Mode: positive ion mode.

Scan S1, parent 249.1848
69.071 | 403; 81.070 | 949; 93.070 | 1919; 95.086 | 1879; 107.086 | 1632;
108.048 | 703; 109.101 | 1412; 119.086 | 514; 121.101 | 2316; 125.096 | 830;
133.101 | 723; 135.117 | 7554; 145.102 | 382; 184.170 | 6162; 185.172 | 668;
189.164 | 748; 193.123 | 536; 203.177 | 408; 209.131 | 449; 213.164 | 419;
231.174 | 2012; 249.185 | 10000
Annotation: Composition C16H25O2+; not identified further. Confidence 1.00. Retention time: 9.0 min.
Peak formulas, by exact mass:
- 249.185: C16H25O2+ (precursor)
- 231.174: C16H23O+ loss of H2O
- 213.164: C16H21+ loss of 2 H2O
- 193.123: C12H17O2+ loss of C4H8
- 189.164: C14H21+ loss of C2H4O2
- 145.102: C11H13+ loss of C5H12O2
- 135.117: C10H15+ loss of C6H10O2
- 133.101: C10H13+ loss of C6H12O2
- 125.096: C8H13O+ loss of C8H12O
- 121.101: C9H13+ loss of C7H12O2
- 119.086: C9H11+ loss of C7H14O2
- 109.101: C8H13+ loss of C8H12O2
- 107.086: C8H11+ loss of C8H14O2
- 95.086: C7H11+ loss of C9H14O2
- 93.070: C7H9+ loss of C9H16O2
- 81.070: C6H9+ loss of C10H16O2
- 69.071: C5H9+ loss of C11H16O2

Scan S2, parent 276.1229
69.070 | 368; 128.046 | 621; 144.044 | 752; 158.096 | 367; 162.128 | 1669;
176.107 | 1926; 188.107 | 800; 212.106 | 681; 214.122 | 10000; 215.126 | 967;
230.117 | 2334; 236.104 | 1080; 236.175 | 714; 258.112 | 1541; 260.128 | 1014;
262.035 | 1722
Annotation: C15H18NO4+; most likely C15H17NO4 as [M+H]+. No structure assigned. Confidence 0.97. Retention time: 9.0 min.
Possible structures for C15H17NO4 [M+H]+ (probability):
- 2,4-dioxo-4-(4-piperidin-1-ylphenyl)butanoic acid, O=C(O)C(=O)CC(=O)c1ccc(N2CCCCC2)cc1: 0.14
- O=C(O)CCCCCn1cc(C(=O)O)c2ccccc21 (in silico): 0.13
- not listed: 0.73
Peak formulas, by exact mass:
- 258.112: C15H16NO3+ loss of H2O
- 236.104: C13H16O4+•
- 230.117: C14H16NO2+ loss of CH2O2
- 214.122: C14H16NO+ loss of CH2O3
- 212.106: C14H14NO+ loss of CH2O2 + H2O
- 188.107: C12H14NO+ loss of C3H4O3
- 176.107: C11H14NO+ loss of C4H4O3
- 162.128: C11H16N+ loss of C4H2O4
- 144.044: C9H6NO+ loss of C6H12O3

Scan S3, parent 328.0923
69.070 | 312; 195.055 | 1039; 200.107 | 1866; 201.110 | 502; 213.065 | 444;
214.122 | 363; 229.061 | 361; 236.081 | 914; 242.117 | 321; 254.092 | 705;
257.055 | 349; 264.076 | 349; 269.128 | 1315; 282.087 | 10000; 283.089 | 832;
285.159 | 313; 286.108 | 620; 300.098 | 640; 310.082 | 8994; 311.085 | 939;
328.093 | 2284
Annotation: C16H14N3O5+; most likely C16H13N3O5 as [M+H]+. No structure assigned. Confidence 0.94. Retention time: 9.0 min.
Peak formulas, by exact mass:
- 328.093: C16H14N3O5+ (precursor)
- 310.082: C16H12N3O4+ loss of H2O
- 300.098: C15H14N3O4+ loss of CO
- 282.087: C15H12N3O3+ loss of CH2O2
- 254.092: C14H12N3O2+ loss of C2H2O3
- 236.081: C14H10N3O+ loss of C2H4O4
- 213.065: C12H9N2O2+ loss of C4H5NO3
- 200.107: C13H14NO+ loss of C3N2O4
- 195.055: C12H7N2O+ loss of C4H7NO4

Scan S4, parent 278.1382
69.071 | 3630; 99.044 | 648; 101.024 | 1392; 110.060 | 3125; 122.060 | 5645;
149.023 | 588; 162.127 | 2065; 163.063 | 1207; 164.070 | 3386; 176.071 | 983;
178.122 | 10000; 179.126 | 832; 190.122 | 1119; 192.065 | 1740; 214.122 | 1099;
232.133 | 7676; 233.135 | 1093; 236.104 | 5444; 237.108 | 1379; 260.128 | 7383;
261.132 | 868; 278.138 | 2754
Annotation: C15H20NO4+; most likely C15H19NO4 as [M+H]+. No structure assigned. Confidence 0.97. Retention time: 9.0 min.
Possible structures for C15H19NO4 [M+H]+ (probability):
- 4-(4-cyclopentyloxyanilino)-4-oxobutanoic acid, O=C(O)CCC(=O)Nc1ccc(OC2CCCC2)cc1: 0.15
- not listed: 0.85
Peak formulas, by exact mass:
- 278.138: C15H20NO4+ (precursor)
- 260.128: C15H18NO3+ loss of H2O
- 236.104: C13H16O4+•
- 232.133: C14H18NO2+ loss of CH2O2
- 214.122: C14H16NO+ loss of CH2O2 + H2O
- 192.065: C10H10NO3+ loss of C5H10O
- 190.122: C12H16NO+ loss of C3H4O3
- 178.122: C11H16NO+ loss of C4H4O3
- 176.071: C10H10NO2+ loss of C5H10O2
- 164.070: C9H10NO2+ loss of C6H10O2
- 163.063: C9H9NO2+•
- 162.127: C11H16N+ loss of C4H4O4
- 149.023: C8H5O3+ loss of C7H15NO
- 122.060: C7H8NO+ loss of C8H12O3
- 110.060: C6H8NO+ loss of C9H12O3
- 101.024: C4H5O3+ loss of C11H15NO
- 99.044: C5H7O2+ loss of C10H13NO2
- 69.071: C5H9+

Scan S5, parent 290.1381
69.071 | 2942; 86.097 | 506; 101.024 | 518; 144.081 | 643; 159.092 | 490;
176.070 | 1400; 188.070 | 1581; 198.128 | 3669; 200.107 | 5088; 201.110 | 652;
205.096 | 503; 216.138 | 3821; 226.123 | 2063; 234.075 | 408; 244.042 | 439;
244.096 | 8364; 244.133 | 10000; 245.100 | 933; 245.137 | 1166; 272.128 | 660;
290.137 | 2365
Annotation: C16H20NO4+; most likely C16H19NO4 as [M+H]+. No structure assigned. Confidence 0.97. Retention time: 9.0 min.
Peak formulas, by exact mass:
- 290.137: C16H20NO4+ (precursor)
- 272.128: C16H18NO3+ loss of H2O
- 244.133: C15H18NO2+ loss of CH2O2
- 244.096: C14H14NO3+ loss of C2H6O
- 234.075: C12H12NO4+ loss of C4H8
- 226.123: C15H16NO+ loss of CH2O2 + H2O
- 216.138: C14H18NO+ loss of C2H2O3
- 200.107: C13H14NO+ loss of C3H6O3
- 198.128: C14H16N+ loss of C2H4O4
- 188.070: C11H10NO2+ loss of C5H10O2
- 176.070: C10H10NO2+ loss of C6H10O2
- 144.081: C10H10N+ loss of C6H10O4
- 101.024: C4H5O3+ loss of C12H15NO
- 86.097: C5H12N+
- 69.071: C5H9+

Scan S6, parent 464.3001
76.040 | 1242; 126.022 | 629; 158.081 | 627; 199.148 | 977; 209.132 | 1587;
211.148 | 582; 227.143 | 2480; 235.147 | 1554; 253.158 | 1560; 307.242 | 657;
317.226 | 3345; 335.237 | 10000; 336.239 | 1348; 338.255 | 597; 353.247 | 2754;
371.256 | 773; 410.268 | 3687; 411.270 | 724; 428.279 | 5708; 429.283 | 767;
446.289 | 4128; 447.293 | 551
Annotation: Composition C26H42NO6+; not identified further. Class: Steroids and steroid derivatives. Confidence 1.00. Retention time: 9.1 min.
Peak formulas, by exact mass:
- 446.289: C26H40NO5+ loss of H2O
- 428.279: C26H38NO4+ loss of 2 H2O
- 410.268: C26H36NO3+ loss of 3 H2O
- 353.247: C24H33O2+ loss of C2H9NO4
- 338.255: C16H36NO6+ loss of C10H6
- 335.237: C24H31O+ loss of C2H11NO5
- 317.226: C24H29+ loss of C2H13NO6
- 307.242: C23H31+ loss of C3H11NO6
- 253.158: C18H21O+
- 235.147: C18H19+
- 227.143: C16H19O+
- 211.148: C16H19+
- 209.132: C16H17+
- 199.148: C15H19+
- 158.081: C7H12NO3+
- 76.040: C2H6NO2+

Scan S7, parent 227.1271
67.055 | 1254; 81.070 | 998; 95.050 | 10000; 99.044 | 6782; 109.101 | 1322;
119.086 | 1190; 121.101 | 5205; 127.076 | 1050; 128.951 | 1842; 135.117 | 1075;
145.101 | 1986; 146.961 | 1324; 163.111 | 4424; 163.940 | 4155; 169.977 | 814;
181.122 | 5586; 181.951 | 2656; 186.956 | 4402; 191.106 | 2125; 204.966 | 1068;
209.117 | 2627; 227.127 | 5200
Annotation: C12H19O4+; most likely C12H18O4 as [M+H]+. No structure assigned. Confidence 0.95. Retention time: 9.1 min.
Peak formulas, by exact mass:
- 227.127: C12H19O4+ (precursor)
- 209.117: C12H17O3+ loss of H2O
- 191.106: C12H15O2+ loss of 2 H2O
- 181.122: C11H17O2+ loss of CH2O2
- 163.111: C11H15O+ loss of CH2O2 + H2O
- 145.101: C11H13+ loss of CH6O4
- 135.117: C10H15+ loss of C2H4O4
- 127.076: C7H11O2+ loss of C5H8O2
- 121.101: C9H13+ loss of C3H6O4
- 119.086: C9H11+ loss of C3H8O4
- 109.101: C8H13+ loss of C4H6O4
- 99.044: C5H7O2+ loss of C7H12O2
- 95.050: C6H7O+ loss of C6H12O3
- 81.070: C6H9+ loss of C6H10O4
- 67.055: C5H7+ loss of C7H12O4

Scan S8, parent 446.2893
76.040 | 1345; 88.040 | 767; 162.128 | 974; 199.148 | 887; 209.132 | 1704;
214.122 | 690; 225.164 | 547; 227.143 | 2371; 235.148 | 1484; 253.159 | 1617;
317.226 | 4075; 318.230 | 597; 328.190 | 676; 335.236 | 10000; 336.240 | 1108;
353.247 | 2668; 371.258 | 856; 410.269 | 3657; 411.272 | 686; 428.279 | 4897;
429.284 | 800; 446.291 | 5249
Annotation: Composition C26H40NO5+; not identified further. Class: Steroids and steroid derivatives. Confidence 0.99. Retention time: 9.1 min.
Peak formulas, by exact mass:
- 446.291: C26H40NO5+ (precursor)
- 428.279: C26H38NO4+ loss of H2O
- 410.269: C26H36NO3+ loss of 2 H2O
- 371.258: C24H35O3+ loss of C2H5NO2
- 353.247: C24H33O2+ loss of C2H7NO3
- 335.236: C24H31O+ loss of C2H9NO4
- 328.190: C20H26NO3+ loss of C6H14O2
- 317.226: C24H29+ loss of C2H11NO5
- 253.159: C18H21O+ loss of C8H19NO4
- 235.148: C18H19+
- 227.143: C16H19O+
- 225.164: C17H21+
- 214.122: C14H16NO+
- 209.132: C16H17+
- 199.148: C15H19+
- 162.128: C11H16N+
- 88.040: C3H6NO2+
- 76.040: C2H6NO2+

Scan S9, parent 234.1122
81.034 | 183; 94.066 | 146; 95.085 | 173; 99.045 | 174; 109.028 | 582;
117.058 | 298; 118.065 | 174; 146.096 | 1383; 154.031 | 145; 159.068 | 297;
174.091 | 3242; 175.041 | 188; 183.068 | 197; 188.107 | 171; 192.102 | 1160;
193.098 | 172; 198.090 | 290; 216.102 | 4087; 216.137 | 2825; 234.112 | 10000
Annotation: C13H16NO3+; most likely C13H15NO3 as [M+H]+. No structure assigned. Class: Benzene and substituted derivatives. Confidence 0.95. Retention time: 9.1 min.
Possible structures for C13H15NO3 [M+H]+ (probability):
- Cc1ccc(NC(=O)CC=CCC(=O)O)cc1 (in silico): 0.19
- not listed: 0.81
Peak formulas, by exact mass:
- 234.112: C13H16NO3+ (precursor)
- 216.102: C13H14NO2+ loss of H2O
- 198.090: C13H12NO+ loss of 2 H2O
- 192.102: C11H14NO2+ loss of C2H2O
- 188.107: C12H14NO+ loss of CH2O2
- 174.091: C11H12NO+ loss of C2H4O2
- 146.096: C10H12N+ loss of C3H4O3
- 118.065: C8H8N+ loss of C5H8O3
- 109.028: C6H5O2+ loss of C7H11NO
- 99.045: C5H7O2+ loss of C8H9NO
- 95.085: C7H11+ loss of C6H5NO3
- 81.034: C5H5O+ loss of C8H11NO2

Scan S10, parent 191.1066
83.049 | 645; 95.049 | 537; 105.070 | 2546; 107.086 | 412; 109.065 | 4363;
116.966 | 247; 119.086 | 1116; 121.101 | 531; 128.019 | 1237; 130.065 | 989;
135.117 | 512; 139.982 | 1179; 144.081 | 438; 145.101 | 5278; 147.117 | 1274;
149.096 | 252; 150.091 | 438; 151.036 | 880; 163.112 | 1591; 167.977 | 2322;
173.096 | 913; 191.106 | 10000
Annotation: Composition C12H15O2+; not identified further. Confidence 1.00. Retention time: 9.1 min.
Peak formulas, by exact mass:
- 191.106: C12H15O2+ (precursor)
- 173.096: C12H13O+ loss of H2O
- 163.112: C11H15O+ loss of CO
- 149.096: C10H13O+ loss of C2H2O
- 147.117: C11H15+ loss of CO2
- 145.101: C11H13+ loss of CH2O2
- 135.117: C10H15+ loss of C2O2
- 121.101: C9H13+ loss of C3H2O2
- 119.086: C9H11+ loss of C3H4O2
- 109.065: C7H9O+ loss of C5H6O
- 107.086: C8H11+ loss of C4H4O2
- 105.070: C8H9+ loss of C4H6O2
- 95.049: C6H7O+ loss of C6H8O
- 83.049: C5H7O+ loss of C7H8O

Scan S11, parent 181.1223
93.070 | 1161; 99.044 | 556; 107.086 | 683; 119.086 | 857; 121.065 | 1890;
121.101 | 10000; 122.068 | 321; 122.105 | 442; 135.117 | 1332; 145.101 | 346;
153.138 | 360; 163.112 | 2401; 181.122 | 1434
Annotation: Composition C11H17O2+; not identified further. Confidence 1.00. Retention time: 9.1 min.
Peak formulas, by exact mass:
- 181.122: C11H17O2+ (precursor)
- 163.112: C11H15O+ loss of H2O
- 135.117: C10H15+ loss of CH2O2
- 121.101: C9H13+ loss of C2H4O2
- 121.065: C8H9O+ loss of C3H8O
- 119.086: C9H11+ loss of C2H6O2
- 107.086: C8H11+ loss of C3H6O2
- 99.044: C5H7O2+ loss of C6H10
- 93.070: C7H9+ loss of C4H8O2

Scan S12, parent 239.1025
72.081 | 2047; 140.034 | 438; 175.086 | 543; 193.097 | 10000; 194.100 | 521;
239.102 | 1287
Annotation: Composition C11H15N2O4+; not identified further. Class: Carboxylic acids and derivatives. Confidence 1.00. Retention time: 9.2 min.
Peak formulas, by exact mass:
- 239.102: C11H15N2O4+ (precursor)
- 193.097: C10H13N2O2+ loss of CH2O2
- 175.086: C10H11N2O+ loss of CH2O2 + H2O
- 140.034: C6H6NO3+ loss of C5H9NO
- 72.081: C4H10N+ loss of C7H5NO4

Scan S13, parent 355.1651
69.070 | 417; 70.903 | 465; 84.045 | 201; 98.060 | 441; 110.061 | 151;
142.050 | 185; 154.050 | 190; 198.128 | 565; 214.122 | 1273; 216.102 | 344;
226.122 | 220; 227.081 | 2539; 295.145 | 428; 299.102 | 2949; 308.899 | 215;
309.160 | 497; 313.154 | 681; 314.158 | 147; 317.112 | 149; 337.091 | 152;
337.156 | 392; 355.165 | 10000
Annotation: C20H23N2O4+; most likely C20H22N2O4 as [M+H]+. No structure assigned. Confidence 0.92. Retention time: 9.2 min.
Possible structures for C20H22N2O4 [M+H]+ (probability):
- Asperorydine H, CNc1cccc2c1C(=O)C1C3C(O)=C(C(C)=O)C(=O)N3C(C)(C)C1C2: 0.25
- CC(=O)C1=C(O)C(Cc2c[nH]c3c(O)ccc(CC=C(C)C)c23)NC1=O (in silico): 0.03
- CC(=O)C1=C(O)C2CC3(O)c4cccc(CC=C(C)C)c4NC3N2C1=O (in silico): 0.03
- not listed: 0.69
Peak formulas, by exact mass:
- 355.165: C20H23N2O4+ (precursor)
- 337.156: C20H21N2O3+ loss of H2O
- 313.154: C18H21N2O3+ loss of C2H2O
- 309.160: C19H21N2O2+ loss of CH2O2
- 299.102: C16H15N2O4+ loss of C4H8
- 295.145: C18H19N2O2+ loss of C2H4O2
- 227.081: C13H11N2O2+ loss of C7H12O2
- 226.122: C15H16NO+ loss of C5H7NO3
- 216.102: C13H14NO2+ loss of C7H9NO2
- 214.122: C14H16NO+ loss of C6H7NO3
- 198.128: C14H16N+ loss of C6H7NO4
- 154.050: C7H8NO3+
- 142.050: C6H8NO3+
- 110.061: C6H8NO+
- 98.060: C5H8NO+
- 84.045: C4H6NO+
- 69.070: C5H9+

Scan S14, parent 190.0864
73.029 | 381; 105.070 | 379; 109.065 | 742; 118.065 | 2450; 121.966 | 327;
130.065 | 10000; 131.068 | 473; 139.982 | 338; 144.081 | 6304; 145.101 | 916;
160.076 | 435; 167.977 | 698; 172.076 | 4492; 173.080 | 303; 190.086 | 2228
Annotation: C11H12NO2+; most likely C11H11NO2 as [M+H]+. No structure assigned. Confidence 0.89. Retention time: 9.2 min.
Possible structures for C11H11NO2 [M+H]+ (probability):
- 2-hydroxy-3-(1H-indol-3-yl)propanal, O=CC(O)Cc1c[nH]c2ccccc12: 0.25
- 2-hydroxy-3-(1H-indol-2-yl)propanal, O=CC(O)Cc1cc2ccccc2[nH]1: 0.05
- not listed: 0.70
Peak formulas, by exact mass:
- 190.086: C11H12NO2+ (precursor)
- 172.076: C11H10NO+ loss of H2O
- 160.076: C10H10NO+ loss of CH2O
- 144.081: C10H10N+ loss of CH2O2
- 130.065: C9H8N+ loss of C2H4O2
- 118.065: C8H8N+ loss of C3H4O2
- 109.065: C7H9O+ loss of C4H3NO

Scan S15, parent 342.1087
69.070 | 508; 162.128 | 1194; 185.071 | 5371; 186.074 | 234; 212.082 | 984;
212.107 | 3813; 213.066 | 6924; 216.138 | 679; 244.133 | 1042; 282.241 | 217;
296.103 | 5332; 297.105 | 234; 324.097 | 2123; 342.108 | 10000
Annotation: C17H16N3O5+; most likely C17H15N3O5 as [M+H]+. No structure assigned. Class: Carboxylic acids and derivatives. Confidence 0.96. Retention time: 9.2 min.
Possible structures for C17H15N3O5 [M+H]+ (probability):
- O=C(O)CCC(NC(=O)c1nccc2c1[nH]c1ccccc12)C(=O)O (in silico): 0.14
- O=C(O)CCC(NC(=O)c1cc2c(cn1)[nH]c1ccccc12)C(=O)O (in silico): 0.09
- not listed: 0.77
Peak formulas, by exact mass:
- 342.108: C17H16N3O5+ (precursor)
- 324.097: C17H14N3O4+ loss of H2O
- 296.103: C16H14N3O3+ loss of CH2O2
- 213.066: C12H9N2O2+ loss of C5H7NO3
- 212.107: C14H14NO+ loss of C3H2N2O4
- 212.082: C12H10N3O+ loss of C5H6O4
- 185.071: C11H9N2O+ loss of C6H7NO4
- 69.070: C5H9+

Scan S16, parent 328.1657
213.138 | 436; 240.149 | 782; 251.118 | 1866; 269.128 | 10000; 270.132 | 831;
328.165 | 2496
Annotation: Best ion formula, uncertain: C18H22N3O3+. Confidence 0.71. Retention time: 9.2 min.
Peak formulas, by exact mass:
- 328.165: C18H22N3O3+ (precursor)
- 269.128: C16H17N2O2+ loss of C2H5NO
- 251.118: C16H15N2O+ loss of C2H7NO2
- 240.149: C15H18N3+ loss of C3H4O3
- 213.138: C14H17N2+ loss of C4H5NO3

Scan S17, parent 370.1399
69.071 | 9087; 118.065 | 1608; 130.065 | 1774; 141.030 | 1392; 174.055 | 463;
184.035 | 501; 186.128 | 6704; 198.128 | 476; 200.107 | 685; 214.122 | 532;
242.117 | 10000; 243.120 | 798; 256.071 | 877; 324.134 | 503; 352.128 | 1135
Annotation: Best ion formula, uncertain: C19H20N3O5+. Confidence 0.86. Retention time: 9.2 min.
Peak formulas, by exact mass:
- 352.128: C19H18N3O4+ loss of H2O
- 324.134: C18H18N3O3+ loss of CH2O2
- 256.071: C13H10N3O3+ loss of C6H10O2
- 242.117: C15H16NO2+ loss of C4H4N2O3
- 214.122: C14H16NO+ loss of C5H4N2O4
- 200.107: C13H14NO+ loss of C6H6N2O4
- 198.128: C14H16N+ loss of C5H4N2O5
- 186.128: C13H16N+ loss of C6H4N2O5
- 184.035: C6H6N3O4+ loss of C13H14O
- 174.055: C10H8NO2+ loss of C9H12N2O3
- 141.030: C5H5N2O3+
- 130.065: C9H8N+
- 118.065: C8H8N+
- 69.071: C5H9+

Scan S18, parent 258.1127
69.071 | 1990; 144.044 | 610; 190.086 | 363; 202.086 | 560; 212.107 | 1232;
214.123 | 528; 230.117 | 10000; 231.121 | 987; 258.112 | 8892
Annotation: Composition C15H16NO3+; not identified further. Confidence 1.00. Retention time: 9.2 min.
Peak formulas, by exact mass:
- 258.112: C15H16NO3+ (precursor)
- 230.117: C14H16NO2+ loss of CO
- 214.123: C14H16NO+ loss of CO2
- 212.107: C14H14NO+ loss of CH2O2
- 202.086: C12H12NO2+ loss of C3H4O
- 144.044: C9H6NO+ loss of C6H10O2
- 69.071: C5H9+ loss of C10H7NO3

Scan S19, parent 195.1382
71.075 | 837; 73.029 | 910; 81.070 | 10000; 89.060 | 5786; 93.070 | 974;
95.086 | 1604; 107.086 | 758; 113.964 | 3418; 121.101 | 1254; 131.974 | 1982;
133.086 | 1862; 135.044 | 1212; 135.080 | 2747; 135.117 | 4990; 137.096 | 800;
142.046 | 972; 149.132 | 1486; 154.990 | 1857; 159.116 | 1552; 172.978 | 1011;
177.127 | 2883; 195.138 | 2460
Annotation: Composition C12H19O2+; not identified further. Confidence 1.00. Retention time: 9.2 min.
Peak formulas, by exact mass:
- 195.138: C12H19O2+ (precursor)
- 177.127: C12H17O+ loss of H2O
- 159.116: C12H15+ loss of 2 H2O
- 149.132: C11H17+ loss of CH2O2
- 137.096: C9H13O+ loss of C3H6O
- 135.117: C10H15+ loss of C2H4O2
- 135.080: C9H11O+ loss of C3H8O
- 121.101: C9H13+ loss of C3H6O2
- 107.086: C8H11+ loss of C4H8O2
- 95.086: C7H11+ loss of C5H8O2
- 93.070: C7H9+ loss of C5H10O2
- 81.070: C6H9+ loss of C6H10O2
- 73.029: C3H5O2+ loss of C9H14

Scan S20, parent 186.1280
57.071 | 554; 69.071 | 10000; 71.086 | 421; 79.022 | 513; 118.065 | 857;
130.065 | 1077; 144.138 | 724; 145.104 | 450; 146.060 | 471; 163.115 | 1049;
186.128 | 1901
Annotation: C13H16N+; most likely C13H15N as [M+H]+. No structure assigned. Confidence 0.92. Retention time: 9.2 min.
Peak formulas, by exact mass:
- 186.128: C13H16N+ (precursor)
- 130.065: C9H8N+ loss of C4H8
- 118.065: C8H8N+ loss of C5H8
- 71.086: C5H11+ loss of C8H5N
- 69.071: C5H9+ loss of C8H7N
- 57.071: C4H9+ loss of C9H7N

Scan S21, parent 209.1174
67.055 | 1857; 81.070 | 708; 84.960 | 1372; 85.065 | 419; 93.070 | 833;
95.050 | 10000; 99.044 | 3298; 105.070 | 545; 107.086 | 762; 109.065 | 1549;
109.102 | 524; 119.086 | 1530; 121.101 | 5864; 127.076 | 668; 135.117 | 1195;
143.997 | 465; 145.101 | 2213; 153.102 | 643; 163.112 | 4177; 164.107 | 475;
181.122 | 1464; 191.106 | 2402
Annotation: Composition C12H17O3+; not identified further. Confidence 0.99. Retention time: 9.3 min.
Peak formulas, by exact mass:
- 191.106: C12H15O2+ loss of H2O
- 181.122: C11H17O2+ loss of CO
- 163.112: C11H15O+ loss of CH2O2
- 145.101: C11H13+ loss of CH2O2 + H2O
- 135.117: C10H15+ loss of C2H2O3
- 127.076: C7H11O2+ loss of C5H6O
- 121.101: C9H13+ loss of C3H4O3
- 119.086: C9H11+ loss of C3H6O3
- 109.102: C8H13+ loss of C4H4O3
- 109.065: C7H9O+ loss of C5H8O2
- 107.086: C8H11+ loss of C4H6O3
- 105.070: C8H9+ loss of C4H8O3
- 99.044: C5H7O2+ loss of C7H10O
- 95.050: C6H7O+ loss of C6H10O2
- 93.070: C7H9+ loss of C5H8O3
- 85.065: C5H9O+ loss of C7H8O2
- 81.070: C6H9+ loss of C6H8O3
- 67.055: C5H7+ loss of C7H10O3

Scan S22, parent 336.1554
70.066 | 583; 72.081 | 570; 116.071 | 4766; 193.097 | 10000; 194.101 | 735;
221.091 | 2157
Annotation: C16H22N3O5+; most likely C16H21N3O5 as [M+H]+. No structure assigned. Class: Carboxylic acids and derivatives. Confidence 0.98. Retention time: 9.3 min.
Peak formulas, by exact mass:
- 221.091: C11H13N2O3+ loss of C5H9NO2
- 193.097: C10H13N2O2+ loss of C6H9NO3
- 116.071: C5H10NO2+
- 72.081: C4H10N+
- 70.066: C4H8N+

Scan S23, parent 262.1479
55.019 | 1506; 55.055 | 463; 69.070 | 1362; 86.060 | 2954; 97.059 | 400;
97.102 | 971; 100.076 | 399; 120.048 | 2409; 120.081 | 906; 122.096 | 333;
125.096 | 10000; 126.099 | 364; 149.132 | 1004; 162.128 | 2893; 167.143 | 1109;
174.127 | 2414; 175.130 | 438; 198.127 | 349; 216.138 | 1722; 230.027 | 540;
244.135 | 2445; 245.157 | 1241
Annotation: C12H24NO3S+; most likely C12H23NO3S as [M+H]+. No structure assigned. Confidence 0.92. Retention time: 9.3 min.
Peak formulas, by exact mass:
- 174.127: C12H16N+ loss of H8O3S
- 167.143: C11H19O+ loss of CH5NO2S
- 162.128: C11H16N+ loss of CH8O3S
- 149.132: C11H17+ loss of CH7NO3S
- 125.096: C8H13O+ loss of C4H11NO2S
- 120.081: C8H10N+ loss of C4H14O3S
- 120.048: C4H10NOS+ loss of C8H14O2
- 97.102: C7H13+ loss of C5H11NO3S
- 86.060: C4H8NO+ loss of C8H16O2S
- 69.070: C5H9+ loss of C7H15NO3S
- 55.055: C4H7+
- 55.019: C3H3O+

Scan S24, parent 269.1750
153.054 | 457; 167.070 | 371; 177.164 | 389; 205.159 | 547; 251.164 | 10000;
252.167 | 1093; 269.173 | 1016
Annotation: C15H25O4+; most likely C15H24O4 as [M+H]+. No structure assigned. Confidence 0.95. Retention time: 9.3 min.
Possible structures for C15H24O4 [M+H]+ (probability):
- 4-hydroxy-6-(7-hydroxy-7-methyloctyl)-3-methylpyran-2-one, Cc1c(O)cc(CCCCCCC(C)(C)O)oc1=O: 0.08
- CCCCCCCC(O)Cc1cc(O)c(C)c(=O)o1 (in silico): 0.07
- COc1cc(CCCCCCCC(C)O)oc(=O)c1 (in silico): 0.03
- not listed: 0.82
Peak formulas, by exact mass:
- 269.173: C15H25O4+ (precursor)
- 251.164: C15H23O3+ loss of H2O
- 205.159: C14H21O+ loss of CH2O2 + H2O
- 153.054: C8H9O3+ loss of C7H16O

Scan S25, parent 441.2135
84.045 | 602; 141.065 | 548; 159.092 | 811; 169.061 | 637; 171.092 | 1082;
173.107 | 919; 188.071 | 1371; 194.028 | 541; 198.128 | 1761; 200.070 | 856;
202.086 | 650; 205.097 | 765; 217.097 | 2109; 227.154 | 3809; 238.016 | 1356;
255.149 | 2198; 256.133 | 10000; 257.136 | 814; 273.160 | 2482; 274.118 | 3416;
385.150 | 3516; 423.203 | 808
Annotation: C23H29N4O5+; most likely C23H28N4O5 as [M+H]+. No structure assigned. Confidence 0.94. Retention time: 9.4 min.
Peak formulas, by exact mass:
- 423.203: C23H27N4O4+ loss of H2O
- 385.150: C19H21N4O5+ loss of C4H8
- 274.118: C14H16N3O3+ loss of C9H13NO2
- 273.160: C16H21N2O2+ loss of C7H8N2O3
- 256.133: C16H18NO2+ loss of C7H11N3O3
- 255.149: C16H19N2O+ loss of C7H10N2O4
- 227.154: C15H19N2+
- 217.097: C12H13N2O2+
- 205.097: C11H13N2O2+
- 202.086: C12H12NO2+
- 200.070: C12H10NO2+
- 198.128: C14H16N+
- 188.071: C11H10NO2+
- 173.107: C11H13N2+
- 171.092: C11H11N2+
- 169.061: C7H9N2O3+
- 159.092: C10H11N2+
- 141.065: C6H9N2O2+
- 84.045: C4H6NO+

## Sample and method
Listed for the study as a whole: Maribacter ulvicola strain DSM 15366, Algoriphagus sp. PR1, Zobellia uliginosa, Labrenzia sp. 011
Extract: SPE with methanol steps (20, 50, 100%)
Medium: marine broth
Title: SPE extracts of four marine bacteria cultured in marine broth
Accession: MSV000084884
